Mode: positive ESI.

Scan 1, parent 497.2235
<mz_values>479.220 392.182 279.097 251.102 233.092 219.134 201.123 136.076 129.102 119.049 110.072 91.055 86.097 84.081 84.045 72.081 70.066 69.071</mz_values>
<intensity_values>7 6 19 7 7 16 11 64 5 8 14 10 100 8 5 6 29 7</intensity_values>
<assignment>"" "C19H26N3O6+" "C13H15N2O5+" "C12H15N2O4+" "C12H13N2O3+" "C9H19N2O4+" "C9H17N2O3+" "C8H10NO+" "C6H13N2O+" "C8H7O+" "C5H8N3+" "C7H7+" "C5H12N+" "C5H10N+" "C4H6NO+" "C4H10N+" "C4H8N+" "C5H9+"</assignment>
Annotation: Ion C22H33N4O9+, likely [M+H]+ of C22H32N4O9; structure open. Likely class: Polypeptides. CE 27.5.
Structure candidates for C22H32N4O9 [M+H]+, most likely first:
CCC(C)C(NC(=O)C(CC(=O)O)NC(=O)C(N)Cc1ccc(O)cc1)C(=O)NC(CO)C(=O)O (in silico) (20%)
other (80%)

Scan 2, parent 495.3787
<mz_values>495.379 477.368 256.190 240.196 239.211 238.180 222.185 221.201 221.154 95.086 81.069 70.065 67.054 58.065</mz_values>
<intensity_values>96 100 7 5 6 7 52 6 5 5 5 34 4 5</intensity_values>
<assignment>"C28H51N2O5+ (precursor)" "C28H49N2O4+ loss of H2O" "C14H26NO3+" "C14H26NO2+" "C14H27N2O+" "C14H24NO2+" "C14H24NO+" "C14H25N2+" "C14H21O2+" "C7H11+" "C6H9+" "C4H8N+" "C5H7+" "C3H8N+"</assignment>
Annotation: Ion C28H51N2O5+, likely [M+H]+ of C28H50N2O5; structure open. CE 27.5.
Structure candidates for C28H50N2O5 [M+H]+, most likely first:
CC1NC2CCCCC(O)CCC(=O)OC3CCC(CCCCCCCC(=O)OC1CC2)NC3C (in silico) (10%)
CC1NC2CCCCCC(O)CC(=O)OC3CCC(CCCCCCCC(=O)OC1CC2)NC3C (in silico) (4%)
other (86%)

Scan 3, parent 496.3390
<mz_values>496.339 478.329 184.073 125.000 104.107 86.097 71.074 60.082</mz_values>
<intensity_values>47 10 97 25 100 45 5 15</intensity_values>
<assignment>"C24H51NO7P+ (precursor)" "C24H49NO6P+ loss of H2O" "C5H15NO4P+" "C2H6O4P+" "C5H14NO+" "C5H12N+" "" "C3H10N+"</assignment>
Annotation: Fragments are those of a lysophosphatidylcholine. Mass fits LPC 16:0, C24H50NO7P, as [M+H]+. CE 27.5.

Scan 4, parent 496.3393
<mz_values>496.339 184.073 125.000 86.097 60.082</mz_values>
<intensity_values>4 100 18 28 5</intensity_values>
<assignment>"C24H51NO7P+ (precursor)" "C5H15NO4P+" "C2H6O4P+" "C5H12N+" "C3H10N+"</assignment>
Annotation: [M+H]+ of LPC 16:0, C24H50NO7P (rule-based lipid annotation). The spectrum gives chain length, not branching or attachment site. CE 27.5.

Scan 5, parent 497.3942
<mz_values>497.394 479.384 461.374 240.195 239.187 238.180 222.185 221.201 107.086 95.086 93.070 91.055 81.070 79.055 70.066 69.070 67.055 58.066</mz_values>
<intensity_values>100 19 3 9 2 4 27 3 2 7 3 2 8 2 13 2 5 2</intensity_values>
<assignment>"C28H53N2O5+ (precursor)" "C28H51N2O4+ loss of H2O" "C28H49N2O3+ loss of 2 H2O" "C14H26NO2+" "" "C14H24NO2+" "C14H24NO+" "C14H25N2+" "C8H11+" "C7H11+" "C7H9+" "C7H7+" "C6H9+" "C6H7+" "C4H8N+" "C5H9+" "C5H7+" "C3H8N+"</assignment>
Annotation: Ion C28H53N2O5+, likely [M+H]+ of C28H52N2O5; structure open. CE 27.5.
Structure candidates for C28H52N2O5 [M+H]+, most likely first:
CC1NC(CCCCCCCC(=O)OC2CCC(CCCCCCCC(=O)O)NC2C)CCC1O (in silico) (14%)
other (86%)

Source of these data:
Source given for the study: Carica papaya
MS platform: Q Exactive
Title: Reference metabolome of Carica papaya, several tissues, redundant spectra removed
